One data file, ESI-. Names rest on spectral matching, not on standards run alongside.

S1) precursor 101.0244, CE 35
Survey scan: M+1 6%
mz = 41.003 | intensity = 15 | ann = C2HO- loss of C2H4O2
mz = 43.019 | intensity = 5 | ann = C2H3O- loss of C2H2O2
mz = 55.018 | intensity = 10 | ann = C3H3O- loss of CH2O2
mz = 57.034 | intensity = 40 | ann = C3H5O- loss of CO2
mz = 59.013 | intensity = 100 | ann = C2H3O2- loss of C2H2O
mz = 60.017 | intensity = 33
mz = 73.029 | intensity = 5 | ann = C3H5O2- loss of CO
mz = 101.024 | intensity = 5 | ann = C4H5O3- (precursor)
ID: Ion formula C4H5O3-; adduct and structure open. (p = 1.00). Retention time: 7.6 min.

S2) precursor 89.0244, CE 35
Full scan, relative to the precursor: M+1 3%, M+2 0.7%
mz = 41.003 | intensity = 29 | ann = C2HO- loss of CH4O2
mz = 43.019 | intensity = 100 | ann = C2H3O- loss of CH2O2
mz = 89.024 | intensity = 51 | ann = C3H5O3- (precursor)
ID: Ion formula C3H5O3-; adduct and structure open. (p = 1.00). Retention time: 7.6 min.

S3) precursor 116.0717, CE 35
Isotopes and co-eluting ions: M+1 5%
mz = 41.003 | intensity = 6 | ann = C2HO- loss of C3H9NO
mz = 41.998 | intensity = 12 | ann = CNO- loss of C4H10O
mz = 55.953 | intensity = 6
mz = 59.013 | intensity = 20 | ann = C2H3O2- loss of C3H7N
mz = 59.015 | intensity = 5
mz = 72.020 | intensity = 8
mz = 72.045 | intensity = 6 | ann = C3H6NO- loss of C2H4O
mz = 89.014 | intensity = 7
mz = 116.071 | intensity = 100 | ann = C5H10NO2- (precursor)
ID: Likely formula C5H11NO2 ([M-H]-, ion C5H10NO2-). (p = 0.94). Retention time: 7.7 min.

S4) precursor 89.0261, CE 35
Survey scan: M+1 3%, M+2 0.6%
mz = 41.003 | intensity = 26 | ann = C2HO- loss of CH4O2
mz = 43.019 | intensity = 100 | ann = C2H3O- loss of CH2O2
mz = 89.024 | intensity = 51 | ann = C3H5O3- (precursor)
ID: Ion formula C3H5O3-; adduct and structure open. (p = 0.92). Retention time: 7.7 min.

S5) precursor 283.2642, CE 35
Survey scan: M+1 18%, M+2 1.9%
mz = 57.020 | intensity = 4
mz = 59.013 | intensity = 17 | ann = C2H3O2-
mz = 119.016 | intensity = 8
mz = 205.902 | intensity = 4
mz = 283.263 | intensity = 100 | ann = C18H35O2- (precursor)
ID: Ion formula C18H35O2-; adduct and structure open. (p = 0.97). Retention time: 7.7 min.

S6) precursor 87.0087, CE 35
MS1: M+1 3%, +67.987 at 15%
mz = 41.003 | intensity = 100 | ann = C2HO- loss of CH2O2
mz = 41.998 | intensity = 8
mz = 43.019 | intensity = 5 | ann = C2H3O- loss of CO2
mz = 44.007 | intensity = 3
mz = 59.013 | intensity = 3
mz = 70.040 | intensity = 4
mz = 87.008 | intensity = 31 | ann = C3H3O3- (precursor)
ID: Ion formula C3H3O3-; adduct and structure open. (p = 1.00). Retention time: 7.7 min.

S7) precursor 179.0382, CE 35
mz = 59.013 | intensity = 100 | ann = C2H3O2-
mz = 71.013 | intensity = 5 | ann = C3H3O2-
ID: Likely formula C6H12O4S ([M-H]-, ion C6H11O4S-). Class: Organooxygen compounds. (p = 0.97). Retention time: 7.7 min.

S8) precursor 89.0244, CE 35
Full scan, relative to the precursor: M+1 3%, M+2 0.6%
mz = 41.003 | intensity = 29 | ann = C2HO- loss of CH4O2
mz = 43.018 | intensity = 100 | ann = C2H3O- loss of CH2O2
mz = 89.024 | intensity = 53 | ann = C3H5O3- (precursor)
ID: Ion formula C3H5O3-; adduct and structure open. (p = 1.00). Retention time: 7.7 min.

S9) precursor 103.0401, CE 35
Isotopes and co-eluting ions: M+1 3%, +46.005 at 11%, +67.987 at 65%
mz = 41.003 | intensity = 23 | ann = C2HO- loss of C2H6O2
mz = 41.998 | intensity = 51
mz = 42.995 | intensity = 11
mz = 43.001 | intensity = 23
mz = 52.066 | intensity = 3
mz = 53.037 | intensity = 4
mz = 57.034 | intensity = 100 | ann = C3H5O- loss of CH2O2
mz = 59.013 | intensity = 100 | ann = C2H3O2- loss of C2H4O
mz = 60.017 | intensity = 5
mz = 73.029 | intensity = 39 | ann = C3H5O2- loss of CH2O
mz = 103.040 | intensity = 41 | ann = C4H7O3- (precursor)
ID: Ion formula C4H7O3-; adduct and structure open. (p = 1.00). Retention time: 7.7 min.

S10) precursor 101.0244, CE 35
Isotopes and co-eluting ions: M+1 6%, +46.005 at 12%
mz = 41.003 | intensity = 22 | ann = C2HO- loss of C2H4O2
mz = 41.998 | intensity = 3
mz = 50.062 | intensity = 3
mz = 55.018 | intensity = 8 | ann = C3H3O- loss of CH2O2
mz = 57.034 | intensity = 62 | ann = C3H5O- loss of CO2
mz = 59.013 | intensity = 100 | ann = C2H3O2- loss of C2H2O
mz = 60.017 | intensity = 39
mz = 73.029 | intensity = 10 | ann = C3H5O2- loss of CO
mz = 101.024 | intensity = 7 | ann = C4H5O3- (precursor)
ID: Ion formula C4H5O3-; adduct and structure open. (p = 1.00). Retention time: 7.7 min.

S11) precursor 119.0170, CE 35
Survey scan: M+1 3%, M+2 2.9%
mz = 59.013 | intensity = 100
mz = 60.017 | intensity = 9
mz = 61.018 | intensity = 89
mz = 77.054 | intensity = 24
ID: Unassigned. Retention time: 7.7 min.

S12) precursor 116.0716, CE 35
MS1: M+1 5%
mz = 41.998 | intensity = 23 | ann = CNO- loss of C4H10O
mz = 43.019 | intensity = 13 | ann = C2H3O- loss of C3H7NO
mz = 46.004 | intensity = 10
mz = 58.983 | intensity = 8
mz = 59.013 | intensity = 31 | ann = C2H3O2- loss of C3H7N
mz = 65.942 | intensity = 8
mz = 72.020 | intensity = 12
mz = 110.989 | intensity = 7
mz = 116.071 | intensity = 100 | ann = C5H10NO2- (precursor)
ID: Likely formula C5H11NO2 ([M-H]-, ion C5H10NO2-). Class: Carboxylic acids and derivatives. (p = 0.97). Retention time: 7.7 min.
Structure candidates for C5H11NO2 [M-H]-, most likely first: 0.04 3-amino-3-methylbutanoate, CC(C)(N)CC(=O)O | 0.04 3-ammoniopentanoate, CCC(N)CC(=O)O | 0.03 3-(dimethylazaniumyl)propanoate, CN(C)CCC(=O)O | 0.89 something else

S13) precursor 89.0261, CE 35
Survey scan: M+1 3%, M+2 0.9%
mz = 41.003 | intensity = 25 | ann = C2HO- loss of CH4O2
mz = 43.019 | intensity = 100 | ann = C2H3O- loss of CH2O2
mz = 89.024 | intensity = 51 | ann = C3H5O3- (precursor)
ID: Ion formula C3H5O3-; adduct and structure open. (p = 0.92). Retention time: 7.8 min.

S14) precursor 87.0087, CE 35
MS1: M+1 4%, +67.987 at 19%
mz = 41.003 | intensity = 100 | ann = C2HO- loss of CH2O2
mz = 41.998 | intensity = 10
mz = 43.019 | intensity = 7 | ann = C2H3O- loss of CO2
mz = 87.008 | intensity = 41 | ann = C3H3O3- (precursor)
ID: Ion formula C3H3O3-; adduct and structure open. (p = 1.00). Retention time: 7.8 min.

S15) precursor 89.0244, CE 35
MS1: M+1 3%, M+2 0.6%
mz = 41.003 | intensity = 28 | ann = C2HO- loss of CH4O2
mz = 43.018 | intensity = 100 | ann = C2H3O- loss of CH2O2
mz = 89.024 | intensity = 51 | ann = C3H5O3- (precursor)
ID: Ion formula C3H5O3-; adduct and structure open. (p = 1.00). Retention time: 7.8 min.

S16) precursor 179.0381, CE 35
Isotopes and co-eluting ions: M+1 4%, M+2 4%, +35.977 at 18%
mz = 59.013 | intensity = 100 | ann = C2H3O2-
mz = 71.013 | intensity = 3
ID: Likely formula C6H12O4S ([M-H]-, ion C6H11O4S-). Class: Organooxygen compounds. (p = 0.97). Retention time: 7.8 min.

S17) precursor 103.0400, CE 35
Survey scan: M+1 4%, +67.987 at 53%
mz = 41.003 | intensity = 15 | ann = C2HO- loss of C2H6O2
mz = 41.998 | intensity = 41
mz = 42.995 | intensity = 8
mz = 43.001 | intensity = 19
mz = 53.004 | intensity = 3
mz = 55.019 | intensity = 6 | ann = C3H3O- loss of CH4O2
mz = 57.034 | intensity = 90 | ann = C3H5O- loss of CH2O2
mz = 59.013 | intensity = 100 | ann = C2H3O2- loss of C2H4O
mz = 63.996 | intensity = 3
mz = 73.029 | intensity = 24 | ann = C3H5O2- loss of CH2O
mz = 85.029 | intensity = 4 | ann = C4H5O2- loss of H2O
mz = 103.040 | intensity = 42 | ann = C4H7O3- (precursor)
ID: Ion formula C4H7O3-; adduct and structure open. (p = 1.00). Retention time: 7.8 min.

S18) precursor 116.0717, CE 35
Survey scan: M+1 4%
mz = 41.003 | intensity = 11 | ann = C2HO- loss of C3H9NO
mz = 41.998 | intensity = 19 | ann = CNO- loss of C4H10O
mz = 42.020 | intensity = 7
mz = 43.019 | intensity = 12 | ann = C2H3O- loss of C3H7NO
mz = 44.014 | intensity = 6 | ann = CH2NO- loss of C4H8O
mz = 46.004 | intensity = 10
mz = 54.957 | intensity = 6
mz = 56.002 | intensity = 6
mz = 59.013 | intensity = 18 | ann = C2H3O2- loss of C3H7N
mz = 72.020 | intensity = 8
mz = 84.024 | intensity = 7
mz = 101.060 | intensity = 7
mz = 104.108 | intensity = 6
mz = 116.071 | intensity = 100 | ann = C5H10NO2- (precursor)
ID: Likely formula C5H11NO2 ([M-H]-, ion C5H10NO2-). (p = 0.92). Retention time: 7.8 min.

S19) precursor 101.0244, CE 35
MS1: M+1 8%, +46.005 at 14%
mz = 41.003 | intensity = 32 | ann = C2HO- loss of C2H4O2
mz = 41.998 | intensity = 3
mz = 43.019 | intensity = 4
mz = 55.019 | intensity = 5 | ann = C3H3O- loss of CH2O2
mz = 57.034 | intensity = 83 | ann = C3H5O- loss of CO2
mz = 59.013 | intensity = 100 | ann = C2H3O2- loss of C2H2O
mz = 60.017 | intensity = 52
mz = 63.987 | intensity = 3
mz = 73.029 | intensity = 9 | ann = C3H5O2- loss of CO
mz = 101.024 | intensity = 5 | ann = C4H5O3- (precursor)
ID: Ion formula C4H5O3-; adduct and structure open. (p = 1.00). Retention time: 7.8 min.

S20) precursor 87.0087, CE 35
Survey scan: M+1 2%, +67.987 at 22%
mz = 41.003 | intensity = 100 | ann = C2HO- loss of CH2O2
mz = 41.998 | intensity = 15
mz = 43.019 | intensity = 14 | ann = C2H3O- loss of CO2
mz = 87.008 | intensity = 29 | ann = C3H3O3- (precursor)
ID: Ion formula C3H3O3-; adduct and structure open. (p = 1.00). Retention time: 7.9 min.

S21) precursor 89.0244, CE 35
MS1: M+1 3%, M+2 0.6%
mz = 41.003 | intensity = 27 | ann = C2HO- loss of CH4O2
mz = 43.019 | intensity = 100 | ann = C2H3O- loss of CH2O2
mz = 89.024 | intensity = 52 | ann = C3H5O3- (precursor)
ID: Ion formula C3H5O3-; adduct and structure open. (p = 1.00). Retention time: 7.9 min.

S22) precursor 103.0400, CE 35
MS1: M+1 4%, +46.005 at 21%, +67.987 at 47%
mz = 41.003 | intensity = 20 | ann = C2HO- loss of C2H6O2
mz = 41.998 | intensity = 39
mz = 42.995 | intensity = 8
mz = 43.001 | intensity = 21
mz = 46.020 | intensity = 3
mz = 57.034 | intensity = 83 | ann = C3H5O- loss of CH2O2
mz = 59.013 | intensity = 100 | ann = C2H3O2- loss of C2H4O
mz = 60.017 | intensity = 4
mz = 73.029 | intensity = 35 | ann = C3H5O2- loss of CH2O
mz = 103.040 | intensity = 38 | ann = C4H7O3- (precursor)
ID: Ion formula C4H7O3-; adduct and structure open. (p = 1.00). Retention time: 7.9 min.

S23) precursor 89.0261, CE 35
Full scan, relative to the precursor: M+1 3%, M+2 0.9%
mz = 41.003 | intensity = 26 | ann = C2HO- loss of CH4O2
mz = 43.018 | intensity = 100 | ann = C2H3O- loss of CH2O2
mz = 89.024 | intensity = 54 | ann = C3H5O3- (precursor)
ID: Ion formula C3H5O3-; adduct and structure open. (p = 0.92). Retention time: 7.9 min.

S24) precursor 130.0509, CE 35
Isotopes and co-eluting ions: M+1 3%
mz = 41.003 | intensity = 5
mz = 41.998 | intensity = 5
mz = 44.998 | intensity = 5
mz = 57.034 | intensity = 14 | ann = C3H5O- loss of C2H3NO2
mz = 58.029 | intensity = 4
mz = 66.035 | intensity = 14 | ann = C4H4N- loss of CH2O2 + H2O
mz = 68.050 | intensity = 18 | ann = C4H6N- loss of CH2O3
mz = 71.013 | intensity = 27 | ann = C3H3O2- loss of C2H5NO
mz = 73.029 | intensity = 18 | ann = C3H5O2- loss of C2H3NO
mz = 82.029 | intensity = 13 | ann = C4H4NO- loss of CH4O2
mz = 84.045 | intensity = 21 | ann = C4H6NO- loss of CH2O2
mz = 86.024 | intensity = 9 | ann = C3H4NO2- loss of C2H4O
mz = 128.035 | intensity = 46
mz = 130.050 | intensity = 100 | ann = C5H8NO3- (precursor)
ID: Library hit: 4-hydroxyproline; C5H9NO3; [M-H]-; O=C(O)C1CC(O)CN1. A positional isomer or stereoisomer could give the same spectrum. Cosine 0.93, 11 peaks. Retention time: 7.9 min.

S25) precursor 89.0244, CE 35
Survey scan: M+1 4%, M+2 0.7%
mz = 41.003 | intensity = 27 | ann = C2HO- loss of CH4O2
mz = 43.018 | intensity = 100 | ann = C2H3O- loss of CH2O2
mz = 89.024 | intensity = 52 | ann = C3H5O3- (precursor)
ID: Ion formula C3H5O3-; adduct and structure open. (p = 1.00). Retention time: 7.9 min.

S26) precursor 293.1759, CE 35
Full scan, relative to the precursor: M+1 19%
mz = 68.995 | intensity = 11
mz = 71.013 | intensity = 19 | ann = C3H3O2-
mz = 88.040 | intensity = 10
mz = 96.960 | intensity = 9
mz = 112.985 | intensity = 14
mz = 130.050 | intensity = 29
mz = 136.089 | intensity = 33 | ann = C9H12O-•
mz = 177.092 | intensity = 8 | ann = C11H13O2-
mz = 192.115 | intensity = 25 | ann = C12H16O2-•
mz = 193.159 | intensity = 41 | ann = C13H21O-
mz = 220.146 | intensity = 51 | ann = C14H20O2-•
mz = 221.154 | intensity = 100 | ann = C14H21O2- loss of C3H4O2
mz = 236.105 | intensity = 53 | ann = C13H16O4-•
mz = 249.185 | intensity = 7 | ann = C16H25O2- loss of CO2
ID: Ion formula C17H25O4-; adduct and structure open. Class: Prenol lipids. (p = 1.00). Retention time: 8.0 min.

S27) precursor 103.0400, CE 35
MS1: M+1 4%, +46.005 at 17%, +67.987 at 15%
mz = 41.003 | intensity = 20 | ann = C2HO- loss of C2H6O2
mz = 41.998 | intensity = 32
mz = 42.995 | intensity = 6
mz = 43.001 | intensity = 18
mz = 55.019 | intensity = 5 | ann = C3H3O- loss of CH4O2
mz = 57.034 | intensity = 81 | ann = C3H5O- loss of CH2O2
mz = 59.013 | intensity = 100 | ann = C2H3O2- loss of C2H4O
mz = 73.029 | intensity = 27 | ann = C3H5O2- loss of CH2O
mz = 103.040 | intensity = 36 | ann = C4H7O3- (precursor)
ID: Ion formula C4H7O3-; adduct and structure open. (p = 1.00). Retention time: 8.0 min.

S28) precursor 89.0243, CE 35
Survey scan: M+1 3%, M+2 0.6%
mz = 41.003 | intensity = 28 | ann = C2HO- loss of CH4O2
mz = 43.018 | intensity = 100 | ann = C2H3O- loss of CH2O2
mz = 89.024 | intensity = 55 | ann = C3H5O3- (precursor)
ID: Ion formula C3H5O3-; adduct and structure open. (p = 1.00). Retention time: 8.0 min.

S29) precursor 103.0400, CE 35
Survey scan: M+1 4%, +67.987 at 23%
mz = 41.003 | intensity = 18 | ann = C2HO- loss of C2H6O2
mz = 41.998 | intensity = 47
mz = 42.995 | intensity = 5
mz = 43.001 | intensity = 22
mz = 55.019 | intensity = 4
mz = 57.034 | intensity = 80 | ann = C3H5O- loss of CH2O2
mz = 59.013 | intensity = 100 | ann = C2H3O2- loss of C2H4O
mz = 73.029 | intensity = 26 | ann = C3H5O2- loss of CH2O
mz = 103.040 | intensity = 34 | ann = C4H7O3- (precursor)
ID: Ion formula C4H7O3-; adduct and structure open. (p = 1.00). Retention time: 8.0 min.

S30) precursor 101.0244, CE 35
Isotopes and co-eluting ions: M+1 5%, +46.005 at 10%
mz = 41.003 | intensity = 39 | ann = C2HO- loss of C2H4O2
mz = 41.998 | intensity = 5
mz = 48.932 | intensity = 3
mz = 55.019 | intensity = 5 | ann = C3H3O- loss of CH2O2
mz = 57.034 | intensity = 100 | ann = C3H5O- loss of CO2
mz = 59.013 | intensity = 81 | ann = C2H3O2- loss of C2H2O
mz = 60.017 | intensity = 45
mz = 73.029 | intensity = 4
mz = 101.024 | intensity = 7 | ann = C4H5O3- (precursor)
ID: Ion formula C4H5O3-; adduct and structure open. (p = 1.00). Retention time: 8.1 min.

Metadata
Organism or sample type: Homo sapiens
MS platform: Thermo Orbitrap Fusion Lumos Tribrid
Preparation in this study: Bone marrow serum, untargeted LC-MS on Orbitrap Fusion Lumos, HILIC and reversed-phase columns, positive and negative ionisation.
Material: bone marrow serum
Treatment: CD19 CAR T cell therapy
Time: day 28 after CAR T infusion
Clinical group: leukemia, long-term responder to CD19 CAR T therapy
Method: HILIC negative
Title: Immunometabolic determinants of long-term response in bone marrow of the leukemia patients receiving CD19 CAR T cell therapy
